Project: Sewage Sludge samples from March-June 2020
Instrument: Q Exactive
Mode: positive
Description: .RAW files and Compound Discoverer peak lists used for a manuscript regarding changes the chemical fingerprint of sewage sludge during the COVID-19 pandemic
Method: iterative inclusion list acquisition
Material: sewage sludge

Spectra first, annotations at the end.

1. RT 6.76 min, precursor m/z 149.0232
> peak(64.0090, 22)
> peak(65.0394, 43) [C5H5+ (C3O3 lost)]
> peak(92.0103, 26)
> peak(104.0578, 27)
> peak(121.0286, 210) [C7H5O2+ (CO lost)]
> peak(131.0688, 26)
> peak(149.0233, 999) [C8H5O3+ (precursor)]
2. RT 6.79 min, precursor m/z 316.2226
> peak(70.0659, 60) [C4H8N+]
> peak(86.0970, 999) [C5H12N+]
> peak(116.0708, 303) [C5H10NO2+]
> peak(173.1282, 191) [C8H17N2O2+]
> peak(199.1804, 184) [C11H23N2O+]
> peak(227.1752, 107) [C12H23N2O2+ (C3H7NO2 lost)]
3. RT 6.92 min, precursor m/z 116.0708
> peak(70.0659, 999) [C4H8N+ pyrrolinium (proline/pyrrolidine immonium)]
> peak(74.9382, 137)
> peak(88.0762, 90) [C4H10NO+ (CO lost)]
> peak(92.9485, 187)
> peak(93.0370, 107)
> peak(98.0965, 44)
> peak(100.8792, 45)
> peak(116.0708, 379) [C5H10NO2+ (precursor)]
4. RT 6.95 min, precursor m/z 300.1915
> peak(63.0893, 58)
> peak(70.0659, 281) [C4H8N+]
> peak(86.0970, 648) [C5H12N+]
> peak(116.0708, 999) [C5H10NO2+]
> peak(132.8584, 66)
> peak(157.1331, 373) [C8H17N2O+]
> peak(185.1277, 172)
> peak(289.9373, 87)
5. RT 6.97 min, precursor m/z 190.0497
> peak(70.0660, 183)
> peak(87.9557, 42)
> peak(162.0550, 999) [C9H8NO2+ (CO lost)]
> peak(190.0499, 722) [C10H8NO3+ (precursor)]
6. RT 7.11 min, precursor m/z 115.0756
> peak(55.9353, 70)
> peak(59.0500, 132) [C3H7O+ (C3H4O lost)]
> peak(69.0707, 999) [C5H9+ (CH2O2 lost)]
> peak(97.0652, 50) [C6H9O+ (H2O lost)]
> peak(115.0756, 360) [C6H11O2+ (precursor)]
7. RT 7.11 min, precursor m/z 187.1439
> peak(55.9353, 233)
> peak(69.0706, 189) [C5H9+]
> peak(84.0814, 999) [C5H10N+]
> peak(86.0970, 938) [C5H12N+]
> peak(90.9481, 107)
> peak(123.9453, 179)
> peak(125.9610, 65)
> peak(128.9508, 91)
> peak(129.1025, 260) [C6H13N2O+ (C3H6O lost)]
> peak(136.9529, 83)
> peak(146.9610, 139)
> peak(147.1128, 127) [C6H15N2O2+ (C3H4 lost)]
> peak(163.9403, 182)
> peak(181.9509, 208)
8. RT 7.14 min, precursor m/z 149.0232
> peak(65.0394, 49) [C5H5+ (C3O3 lost)]
> peak(92.0097, 28)
> peak(121.0286, 179) [C7H5O2+ (CO lost)]
> peak(125.9426, 23)
> peak(144.1300, 26)
> peak(149.0233, 999) [C8H5O3+ (precursor)]

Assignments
1 (149.0232): Composition C8H5O3+; not identified further.
2 (316.2226): C15H30N3O4+; most likely C15H29N3O4 as [M+H]+. No structure assigned.
3 (116.0708): Best structure, with high confidence: Proline, O=C(O)C1CCCN1 (C5H9NO2, [M+H]+).
Structure candidates for C5H9NO2 [M+H]+, most likely first: Proline, O=C(O)C1CCCN1, p=0.96; something else, p=0.04
4 (300.1915): C14H26N3O4+; most likely C14H25N3O4 as [M+H]+. No structure assigned.
Structure candidates for C14H25N3O4 [M+H]+, most likely first: Ala-Ile-Pro, CCC(C)C(NC(=O)C(C)N)C(=O)N1CCCC1C(=O)O, p=0.11; Ala-Leu-Pro, CC(C)CC(NC(=O)C(C)N)C(=O)N1CCCC1C(=O)O, p=0.09; something else, p=0.80
5 (190.0497): C10H8NO3+; most likely C10H7NO3 as [M+H]+. No structure assigned.
Structure candidates for C10H7NO3 [M+H]+, most likely first: Kynurenic acid, O=C(O)c1cc(=O)c2ccccc2[nH]1, p=0.38; (8-hydroxyquinolin-2-yl) formate, O=COc1ccc2cccc(O)c2n1, p=0.05; 8-hydroxy-2-quinolinecarboxylic acid, O=C(O)c1ccc2cccc(O)c2n1, p=0.03; something else, p=0.54
6 (115.0756): C6H11O2+; most likely C6H10O2 as [M+H]+. No structure assigned. Class: Lactones.
Structure candidates for C6H10O2 [M+H]+, most likely first: Caprolactone, O=C1CCCCCO1, p=0.35; something else, p=0.65
7 (187.1439): Composition C9H19N2O2+; not identified further.
Structure candidates for C9H18N2O2 [M+H]+, most likely first: CC(=O)CC(=O)NCCCCCN (in silico), p=0.13; prop-2-enyl N-(5-aminopentyl)carbamate, C=CCOC(=O)NCCCCCN, p=0.03; something else, p=0.84
8 (149.0232): Composition C8H5O3+; not identified further. Possibly formed in the source.
